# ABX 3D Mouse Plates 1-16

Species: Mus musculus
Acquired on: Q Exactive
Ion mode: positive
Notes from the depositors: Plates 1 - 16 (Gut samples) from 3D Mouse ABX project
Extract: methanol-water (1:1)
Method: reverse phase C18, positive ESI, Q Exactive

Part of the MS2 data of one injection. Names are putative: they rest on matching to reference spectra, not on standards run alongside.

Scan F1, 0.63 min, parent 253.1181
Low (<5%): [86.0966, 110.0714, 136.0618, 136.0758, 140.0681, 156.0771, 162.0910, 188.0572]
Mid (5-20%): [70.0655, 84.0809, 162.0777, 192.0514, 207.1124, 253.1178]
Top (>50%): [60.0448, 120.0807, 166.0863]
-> Formula C12H16N2O4, ion [M+H]+. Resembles Ser-phe (NC(CO)C(=O)NC(Cc1ccccc1)C(=O)O) but not peak for peak; possibly an isomer.
Fragment ions: m/z 60.0448 C2H6NO+ (loss of C10H11NO3); m/z 70.0655 C4H8N+ (loss of C8H9NO4); m/z 84.0809 C5H10N+ (loss of C7H7NO4); m/z 86.0966 C5H12N+ (loss of C7H5NO4); m/z 120.0807 C8H10N+ (loss of C4H7NO4); m/z 136.0758 C8H10NO+ (loss of C4H7NO3); m/z 162.0910 C10H12NO+ (loss of C2H5NO3); m/z 166.0863 C9H12NO2+ (loss of C3H5NO2); m/z 207.1124 C11H15N2O2+ (loss of CH2O2); m/z 253.1178 precursor

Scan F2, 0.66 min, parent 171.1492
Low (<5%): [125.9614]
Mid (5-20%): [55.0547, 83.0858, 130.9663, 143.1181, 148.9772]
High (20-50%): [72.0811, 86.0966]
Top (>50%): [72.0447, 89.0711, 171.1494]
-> Ion C9H19N2O+, likely [M+H]+ of C9H18N2O; structure open.
Fragment ions: m/z 55.0547 C4H7+ (loss of C5H12N2O); m/z 72.0447 C3H6NO+ (loss of C6H13N); m/z 72.0811 C4H10N+ (loss of C5H9NO); m/z 83.0858 C6H11+ (loss of C3H8N2O); m/z 86.0966 C5H12N+ (loss of C4H7NO); m/z 89.0711 C3H9N2O+ (loss of C6H10); m/z 143.1181 C7H15N2O+ (loss of C2H4); m/z 171.1494 precursor
Candidates for C9H18N2O [M+H]+, with the chance of each: 3-Cyclohexyl-1,1-dimethylurea, CN(C)C(=O)NC1CCCCC1 17%; none of these 83%

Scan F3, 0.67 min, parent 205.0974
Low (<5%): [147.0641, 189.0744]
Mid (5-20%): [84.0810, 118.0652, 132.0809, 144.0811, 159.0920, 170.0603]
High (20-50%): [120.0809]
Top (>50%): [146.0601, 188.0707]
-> Level 2: Tryptophan | C11H12N2O2 | [M+H]+ | C(=O)(O)C(N)Cc1c[nH]c2ccccc12 Could also be O=C(O)CNCc1c[nH]c2ccccc12.
Fragment ions: m/z 118.0652 C8H8N+ (loss of C3H5NO2); m/z 132.0809 C9H10N+ (loss of C2H3NO2); m/z 144.0811 C10H10N+ (loss of CH3NO2); m/z 146.0601 C9H8NO+ (loss of C2H5NO); m/z 159.0920 C10H11N2+ (loss of CH2O2); m/z 170.0603 C11H8NO+ (loss of H2O + NH3); m/z 188.0707 C11H10NO2+ (loss of NH3)

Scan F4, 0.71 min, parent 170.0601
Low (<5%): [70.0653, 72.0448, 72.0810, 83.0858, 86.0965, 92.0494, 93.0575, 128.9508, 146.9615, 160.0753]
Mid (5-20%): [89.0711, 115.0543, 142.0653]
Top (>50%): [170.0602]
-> Ion formula C11H8NO+; adduct and structure open. May be an in-source fragment.
Fragment ions: m/z 115.0543 C9H7+ (loss of C2HNO); m/z 142.0653 C10H8N+ (loss of CO); m/z 170.0602 precursor

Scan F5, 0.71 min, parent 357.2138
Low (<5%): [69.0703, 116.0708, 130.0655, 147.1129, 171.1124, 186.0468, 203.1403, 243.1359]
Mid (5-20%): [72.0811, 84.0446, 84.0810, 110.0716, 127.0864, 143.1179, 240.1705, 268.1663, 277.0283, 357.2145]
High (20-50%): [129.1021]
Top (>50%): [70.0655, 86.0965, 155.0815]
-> Ion C16H29N4O5+, likely [M+H]+ of C16H28N4O5; structure open. Likely class: Polypeptides.
Fragment ions: m/z 70.0655 C4H8N+; m/z 72.0811 C4H10N+; m/z 84.0446 C4H6NO+; m/z 84.0810 C5H10N+; m/z 86.0965 C5H12N+; m/z 110.0716 C5H8N3+; m/z 127.0864 C6H11N2O+; m/z 129.1021 C6H13N2O+; m/z 143.1179 C7H15N2O+; m/z 155.0815 C7H11N2O2+; m/z 240.1705 C12H22N3O2+ (loss of C4H7NO3); m/z 268.1663 C13H22N3O3+ (loss of C3H7NO2); m/z 357.2145 precursor
Candidates for C16H28N4O5 [M+H]+, with the chance of each: CCC(C)C(NC(=O)CNC(=O)C1CCCN1)C(=O)NC(C)C(=O)O (in silico) 8%; CC(C)CC(NC(=O)CNC(=O)C1CCCN1)C(=O)NC(C)C(=O)O (in silico) 3%; none of these 89%

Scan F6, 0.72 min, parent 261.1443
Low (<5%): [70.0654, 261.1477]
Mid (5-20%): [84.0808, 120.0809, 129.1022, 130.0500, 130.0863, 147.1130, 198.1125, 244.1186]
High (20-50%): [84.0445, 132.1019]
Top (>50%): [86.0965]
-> Formula C11H20N2O5, ion [M+H]+. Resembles gamma-Glutamylleucine (CC(C)CC(NC(=O)CCC(N)C(=O)O)C(=O)O) but not peak for peak; possibly an isomer.
Fragment ions: m/z 84.0445 C4H6NO+ (loss of C7H15NO4); m/z 86.0965 C5H12N+ (loss of C6H9NO5); m/z 130.0500 C5H8NO3+ (loss of C6H13NO2); m/z 132.1019 C6H14NO2+ (loss of C5H7NO3); m/z 198.1125 C10H16NO3+ (loss of CH5NO2); m/z 244.1186 C11H18NO5+ (loss of NH3); m/z 261.1477 precursor

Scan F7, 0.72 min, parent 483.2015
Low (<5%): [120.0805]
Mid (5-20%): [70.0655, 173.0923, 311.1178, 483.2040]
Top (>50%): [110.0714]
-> Ion C20H31N6O6S+, likely [M+H]+ of C20H30N6O6S; structure open.
Fragment ions: m/z 70.0655 C4H8N+; m/z 110.0714 C5H8N3+; m/z 173.0923 C7H13N2O3+; m/z 311.1178 C13H19N4O3S+ (loss of C7H12N2O3); m/z 483.2040 precursor
Candidates for C20H30N6O6S [M+H]+, with the chance of each: CSCCC(NC(C)=O)C(=O)NC(Cc1cnc[nH]1)C(=O)N1CCCC1C(=O)NCC(=O)O (in silico) 23%; none of these 77%

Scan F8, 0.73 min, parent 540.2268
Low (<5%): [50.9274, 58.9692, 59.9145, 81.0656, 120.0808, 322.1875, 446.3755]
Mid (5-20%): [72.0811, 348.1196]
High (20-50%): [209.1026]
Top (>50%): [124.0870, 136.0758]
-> Ion C23H34N5O10+, likely [M+H]+ of C23H33N5O10; structure open.
Fragment ions: m/z 72.0811 C4H10N+; m/z 124.0870 C6H10N3+; m/z 136.0758 C8H10NO+; m/z 348.1196 C16H18N3O6+ (loss of C7H16N2O4)
Candidates for C23H33N5O10 [M+H]+, with the chance of each: CC(C)C(NC(=O)C(Cc1ccc(O)cc1)NC(=O)C(CO)NC(=O)C(N)CC(=O)O)C(=O)NCC(=O)O (in silico) 16%; none of these 84%

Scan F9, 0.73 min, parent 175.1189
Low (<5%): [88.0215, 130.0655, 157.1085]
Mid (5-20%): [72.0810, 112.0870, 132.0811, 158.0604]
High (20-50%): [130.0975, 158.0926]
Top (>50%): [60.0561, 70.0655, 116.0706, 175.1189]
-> [M+H]+ of Arginine (C6H14N4O2); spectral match. N=C(N)NCCCC(N)C(=O)O.
Fragment ions: m/z 70.0655 C4H8N+ (loss of C2H7N3O2); m/z 72.0810 C4H10N+ (loss of C2H5N3O2); m/z 112.0870 C5H10N3+ (loss of CH5NO2); m/z 116.0706 C5H10NO2+ from *CCCC(N)C(=O)O; m/z 130.0975 C5H12N3O+ (loss of CH3NO); m/z 157.1085 C6H13N4O+ (loss of H2O); m/z 158.0926 C6H12N3O2+ (loss of NH3); m/z 175.1189 precursor

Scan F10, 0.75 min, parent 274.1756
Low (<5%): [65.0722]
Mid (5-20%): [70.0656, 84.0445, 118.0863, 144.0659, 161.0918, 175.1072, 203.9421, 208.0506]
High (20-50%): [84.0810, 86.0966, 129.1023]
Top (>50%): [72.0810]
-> Ion C12H24N3O4+, likely [M+H]+ of C12H23N3O4; structure open.
Fragment ions: m/z 70.0656 C4H8N+; m/z 72.0810 C4H10N+; m/z 84.0445 C4H6NO+ (loss of C8H18N2O3); m/z 84.0810 C5H10N+ (loss of C7H14N2O4); m/z 86.0966 C5H12N+ (loss of C7H12N2O4); m/z 118.0863 C5H12NO2+ (loss of C7H12N2O2); m/z 129.1023 C6H13N2O+ (loss of C6H11NO3); m/z 144.0659 C6H10NO3+ (loss of C6H14N2O); m/z 161.0918 C6H13N2O3+ (loss of C6H11NO); m/z 175.1072 C7H15N2O3+ (loss of C5H9NO)

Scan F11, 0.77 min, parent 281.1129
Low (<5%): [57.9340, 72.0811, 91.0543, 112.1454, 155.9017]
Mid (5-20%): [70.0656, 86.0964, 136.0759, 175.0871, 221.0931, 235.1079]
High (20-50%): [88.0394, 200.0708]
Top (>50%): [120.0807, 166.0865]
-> C13H16N2O5, [M+H]+: Asp-Phe or an isomer (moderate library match). NC(CC(=O)O)C(=O)NC(Cc1ccccc1)C(=O)O.
Fragment ions: m/z 88.0394 C3H6NO2+ (loss of C10H11NO3); m/z 91.0543 C7H7+ (loss of C6H10N2O5); m/z 120.0807 C8H10N+ (loss of C5H7NO5); m/z 166.0865 C9H12NO2+ (loss of C4H5NO3); m/z 175.0871 C10H11N2O+ (loss of C3H6O4); m/z 200.0708 C12H10NO2+ (loss of CH7NO3); m/z 221.0931 C11H13N2O3+ (loss of C2H4O2); m/z 235.1079 C12H15N2O3+ (loss of CH2O2)

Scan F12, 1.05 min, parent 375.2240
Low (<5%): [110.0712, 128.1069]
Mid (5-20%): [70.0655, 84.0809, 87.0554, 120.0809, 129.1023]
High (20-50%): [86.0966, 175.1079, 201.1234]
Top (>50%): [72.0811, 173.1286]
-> Ion C16H31N4O6+, likely [M+H]+ of C16H30N4O6; structure open.
Fragment ions: m/z 70.0655 C4H8N+; m/z 72.0811 C4H10N+; m/z 84.0809 C5H10N+; m/z 86.0966 C5H12N+; m/z 87.0554 C3H7N2O+; m/z 110.0712 C5H8N3+; m/z 120.0809 C8H10N+; m/z 129.1023 C6H13N2O+; m/z 173.1286 C8H17N2O2+; m/z 175.1079 C7H15N2O3+; m/z 201.1234 C9H17N2O3+ (loss of C7H14N2O3)
Candidates for C16H30N4O6 [M+H]+, with the chance of each: CCC(C)C(NC(=O)C(N)CO)C(=O)NC(C(=O)NCC(=O)O)C(C)C (in silico) 7%; CC(C)CC(NC(=O)C(N)CO)C(=O)NC(C(=O)NCC(=O)O)C(C)C (in silico) 5%; none of these 88%

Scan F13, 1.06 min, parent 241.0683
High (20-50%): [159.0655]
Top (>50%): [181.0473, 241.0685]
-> [M+Na]+ of C9H14O6: triacetin, CC(=O)OCC(COC(C)=O)OC(C)=O.
Fragment ions: m/z 159.0655 C7H11O4+ (loss of C2H3NaO2); m/z 181.0473 C7H10NaO4+ (loss of C2H4O2); m/z 241.0685 precursor
Candidates for C9H14O6 [M+Na]+, with the chance of each: triacetin, CC(=O)OCC(COC(C)=O)OC(C)=O 96%; none of these 4%

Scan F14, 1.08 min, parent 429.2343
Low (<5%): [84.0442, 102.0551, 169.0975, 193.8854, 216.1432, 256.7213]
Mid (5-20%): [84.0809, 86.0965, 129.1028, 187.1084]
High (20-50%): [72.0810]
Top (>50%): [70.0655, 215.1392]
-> Ion C19H33N4O7+, likely [M+H]+ of C19H32N4O7; structure open. Likely class: Polypeptides.
Fragment ions: m/z 70.0655 C4H8N+; m/z 72.0810 C4H10N+; m/z 84.0442 C4H6NO+; m/z 84.0809 C5H10N+; m/z 86.0965 C5H12N+; m/z 102.0551 C4H8NO2+; m/z 129.1028 C6H13N2O+; m/z 187.1084 C8H15N2O3+; m/z 215.1392 C10H19N2O3+
Candidates for C19H32N4O7 [M+H]+, with the chance of each: CC(C)C(N)C(=O)NC(CC(=O)O)C(=O)N1CCCC1C(=O)NC(C(=O)O)C(C)C (in silico) 22%; none of these 78%

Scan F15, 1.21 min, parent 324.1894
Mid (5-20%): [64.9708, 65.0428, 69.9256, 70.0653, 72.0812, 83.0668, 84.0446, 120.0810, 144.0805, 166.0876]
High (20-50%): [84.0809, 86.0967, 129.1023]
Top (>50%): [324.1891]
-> Ion C14H27N3NaO4+, likely [M+Na]+ of C14H27N3O4; structure open. Another ion of the same compound would help confirm this.
Fragment ions: m/z 70.0653 C4H8N+; m/z 72.0812 C4H10N+; m/z 84.0446 C4H6NO+; m/z 84.0809 C5H10N+; m/z 86.0967 C5H12N+; m/z 120.0810 C8H10N+; m/z 129.1023 C6H13N2O+ (loss of C8H14NNaO3); m/z 144.0805 C10H10N+ (loss of C4H17N2NaO4); m/z 324.1891 precursor

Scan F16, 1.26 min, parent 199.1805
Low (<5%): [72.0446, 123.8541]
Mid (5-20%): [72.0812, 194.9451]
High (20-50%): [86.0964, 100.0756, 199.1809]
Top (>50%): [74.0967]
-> Ion formula C11H23N2O+; adduct and structure open.
Fragment ions: m/z 72.0446 C3H6NO+ (loss of C8H17N); m/z 72.0812 C4H10N+ (loss of C7H13NO); m/z 74.0967 C4H12N+ (loss of C7H11NO); m/z 86.0964 C5H12N+ (loss of C6H11NO); m/z 100.0756 C5H10NO+ (loss of C6H13N); m/z 199.1809 precursor

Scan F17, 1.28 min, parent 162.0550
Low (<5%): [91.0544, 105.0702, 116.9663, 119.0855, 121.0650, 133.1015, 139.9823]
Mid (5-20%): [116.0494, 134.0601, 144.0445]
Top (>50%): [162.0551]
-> Ion C9H8NO2+, likely [M+H]+ of C9H7NO2; structure open.
Fragment ions: m/z 91.0544 C7H7+ (loss of C2HNO2); m/z 116.0494 C8H6N+ (loss of CH2O2); m/z 134.0601 C8H8NO+ (loss of CO); m/z 144.0445 C9H6NO+ (loss of H2O); m/z 162.0551 precursor
Candidates for C9H7NO2 [M+H]+, with the chance of each: 3-hydroxy-1H-quinolin-2-one, O=c1[nH]c2ccccc2cc1O 12%; 2,8-Quinolinediol, O=c1ccc2cccc(O)c2[nH]1 7%; quinoline-2,6-diol, Oc1ccc2nc(O)ccc2c1 6%; 2,4-Quinolinediol, Oc1cc(O)c2ccccc2n1 5%; none of these 70%

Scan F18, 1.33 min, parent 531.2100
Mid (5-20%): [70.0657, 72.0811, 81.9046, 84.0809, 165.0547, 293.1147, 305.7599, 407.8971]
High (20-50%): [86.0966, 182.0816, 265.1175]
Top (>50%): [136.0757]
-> Ion C25H31N4O9+, likely [M+H]+ of C25H30N4O9; structure open.
Fragment ions: m/z 70.0657 C4H8N+; m/z 72.0811 C4H10N+; m/z 84.0809 C5H10N+; m/z 86.0966 C5H12N+; m/z 136.0757 C8H10NO+; m/z 165.0547 C9H9O3+; m/z 182.0816 C9H12NO3+; m/z 265.1175 C13H17N2O4+
Candidates for C25H30N4O9 [M+H]+, with the chance of each: NC(Cc1ccc(O)cc1)C(=O)NC(CCC(=O)O)C(=O)NC(Cc1ccc(O)cc1)C(=O)NCC(=O)O (in silico) 17%; none of these 83%

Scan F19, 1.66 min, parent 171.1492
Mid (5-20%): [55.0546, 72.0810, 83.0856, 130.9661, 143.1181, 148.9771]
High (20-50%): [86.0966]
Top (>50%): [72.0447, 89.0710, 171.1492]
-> Ion C9H19N2O+, likely [M+H]+ of C9H18N2O; structure open.
Fragment ions: m/z 55.0546 C4H7+ (loss of C5H12N2O); m/z 72.0447 C3H6NO+ (loss of C6H13N); m/z 72.0810 C4H10N+ (loss of C5H9NO); m/z 83.0856 C6H11+ (loss of C3H8N2O); m/z 86.0966 C5H12N+ (loss of C4H7NO); m/z 89.0710 C3H9N2O+ (loss of C6H10); m/z 143.1181 C7H15N2O+ (loss of C2H4); m/z 171.1492 precursor
Candidates for C9H18N2O [M+H]+, with the chance of each: 3-Cyclohexyl-1,1-dimethylurea, CN(C)C(=O)NC1CCCCC1 29%; none of these 71%

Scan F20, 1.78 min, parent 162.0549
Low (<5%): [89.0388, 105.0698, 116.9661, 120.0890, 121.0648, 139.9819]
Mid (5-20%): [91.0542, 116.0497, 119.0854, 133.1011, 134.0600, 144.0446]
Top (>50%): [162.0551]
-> Ion C9H8NO2+, likely [M+H]+ of C9H7NO2; structure open.
Fragment ions: m/z 89.0388 C7H5+ (loss of C2H3NO2); m/z 91.0542 C7H7+ (loss of C2HNO2); m/z 116.0497 C8H6N+ (loss of CH2O2); m/z 134.0600 C8H8NO+ (loss of CO); m/z 144.0446 C9H6NO+ (loss of H2O); m/z 162.0551 precursor
Candidates for C9H7NO2 [M+H]+, with the chance of each: 3-hydroxy-1H-quinolin-2-one, O=c1[nH]c2ccccc2cc1O 12%; 2,8-Quinolinediol, O=c1ccc2cccc(O)c2[nH]1 7%; quinoline-2,6-diol, Oc1ccc2nc(O)ccc2c1 6%; 2,4-Quinolinediol, Oc1cc(O)c2ccccc2n1 5%; none of these 70%

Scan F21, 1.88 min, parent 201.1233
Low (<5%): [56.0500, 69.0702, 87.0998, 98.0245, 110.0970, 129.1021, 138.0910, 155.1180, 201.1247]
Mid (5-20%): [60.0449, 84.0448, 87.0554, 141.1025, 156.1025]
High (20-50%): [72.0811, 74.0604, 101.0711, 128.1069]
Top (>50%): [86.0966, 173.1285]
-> Ion formula C9H17N2O3+; adduct and structure open.
Fragment ions: m/z 60.0449 C2H6NO+ (loss of C7H11NO2); m/z 72.0811 C4H10N+ (loss of C5H7NO3); m/z 74.0604 C3H8NO+ (loss of C6H9NO2); m/z 84.0448 C4H6NO+ (loss of C5H11NO2); m/z 86.0966 C5H12N+ (loss of C4H5NO3); m/z 87.0554 C3H7N2O+ (loss of C6H10O2); m/z 101.0711 C4H9N2O+ (loss of C5H8O2); m/z 128.1069 C7H14NO+ (loss of C2H3NO2); m/z 129.1021 C6H13N2O+ (loss of C3H4O2); m/z 141.1025 C7H13N2O+ (loss of C2H4O2); m/z 156.1025 C8H14NO2+ (loss of CH3NO); m/z 173.1285 C8H17N2O2+ (loss of CO); m/z 201.1247 precursor

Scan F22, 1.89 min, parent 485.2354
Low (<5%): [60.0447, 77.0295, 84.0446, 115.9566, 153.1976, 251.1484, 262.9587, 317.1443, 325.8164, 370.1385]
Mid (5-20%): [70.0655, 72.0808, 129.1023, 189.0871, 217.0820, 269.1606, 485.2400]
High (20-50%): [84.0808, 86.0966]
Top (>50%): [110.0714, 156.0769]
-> Ion C20H33N6O8+, likely [M+H]+ of C20H32N6O8; structure open. Likely class: Polypeptides.
Fragment ions: m/z 70.0655 C4H8N+; m/z 72.0808 C4H10N+; m/z 84.0808 C5H10N+; m/z 86.0966 C5H12N+; m/z 110.0714 C5H8N3+; m/z 129.1023 C6H13N2O+; m/z 156.0769 C6H10N3O2+; m/z 189.0871 C7H13N2O4+; m/z 217.0820 C8H13N2O5+; m/z 251.1484 C11H23O6+; m/z 485.2400 precursor
Candidates for C20H32N6O8 [M+H]+, with the chance of each: CC(C)CC(NC(=O)C(CCC(=O)O)NC(=O)C(N)CO)C(=O)NC(Cc1cnc[nH]1)C(=O)O (in silico) 9%; CCC(C)C(NC(=O)C(CCC(=O)O)NC(=O)C(N)CO)C(=O)NC(Cc1cnc[nH]1)C(=O)O (in silico) 8%; none of these 83%

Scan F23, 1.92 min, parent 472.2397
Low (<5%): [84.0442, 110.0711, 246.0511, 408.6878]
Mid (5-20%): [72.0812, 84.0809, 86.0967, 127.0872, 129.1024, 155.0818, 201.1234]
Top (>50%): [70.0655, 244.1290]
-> Ion C20H34N5O8+, likely [M+H]+ of C20H33N5O8; structure open.
Fragment ions: m/z 70.0655 C4H8N+; m/z 72.0812 C4H10N+; m/z 84.0442 C4H6NO+; m/z 84.0809 C5H10N+; m/z 86.0967 C5H12N+; m/z 110.0711 C5H8N3+; m/z 127.0872 C6H11N2O+; m/z 129.1024 C6H13N2O+; m/z 155.0818 C7H11N2O2+; m/z 201.1234 C9H17N2O3+; m/z 244.1290 C10H18N3O4+

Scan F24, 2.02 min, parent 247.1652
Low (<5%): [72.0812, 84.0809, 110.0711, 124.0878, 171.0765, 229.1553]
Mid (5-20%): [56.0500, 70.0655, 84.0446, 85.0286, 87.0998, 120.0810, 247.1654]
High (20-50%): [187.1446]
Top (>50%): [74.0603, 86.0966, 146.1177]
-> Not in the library, but it fragments like Thr-Ile (CCC(C)C(NC(=O)C(N)C(C)O)C(=O)O) offset by +14.0157 = +CH2. (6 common, 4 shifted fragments) Formula C11H22N2O4, [M+H]+. Suggests one more CH2 (methylated form or homolog). The scaffold is a hypothesis.
Fragment ions: m/z 56.0500 C3H6N+ (loss of C8H17NO4); m/z 70.0655 C4H8N+ (loss of C7H15NO4); m/z 72.0812 C4H10N+ (loss of C7H13NO4); m/z 74.0603 C3H8NO+ (loss of C8H15NO3); m/z 84.0446 C4H6NO+ (loss of C7H17NO3); m/z 84.0809 C5H10N+ (loss of C6H13NO4); m/z 86.0966 C5H12N+ (loss of C6H11NO4); m/z 120.0810 C8H10N+ (loss of C3H13NO4); m/z 146.1177 C7H16NO2+ (loss of C4H7NO2); m/z 187.1446 C9H19N2O2+ (loss of C2H4O2); m/z 229.1553 C11H21N2O3+ (loss of H2O); m/z 247.1654 precursor

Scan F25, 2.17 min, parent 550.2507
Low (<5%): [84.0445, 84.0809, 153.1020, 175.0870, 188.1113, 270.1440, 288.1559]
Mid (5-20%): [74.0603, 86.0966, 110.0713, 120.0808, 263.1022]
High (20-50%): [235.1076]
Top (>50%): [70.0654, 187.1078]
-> Ion formula C25H36N5O9+; adduct and structure open. Likely class: Polypeptides.
Fragment ions: m/z 70.0654 C4H8N+; m/z 74.0603 C3H8NO+; m/z 84.0445 C4H6NO+; m/z 86.0966 C5H12N+; m/z 110.0713 C5H8N3+; m/z 120.0808 C8H10N+; m/z 153.1020 C8H13N2O+; m/z 187.1078 C8H15N2O3+; m/z 235.1076 C12H15N2O3+; m/z 263.1022 C13H15N2O4+
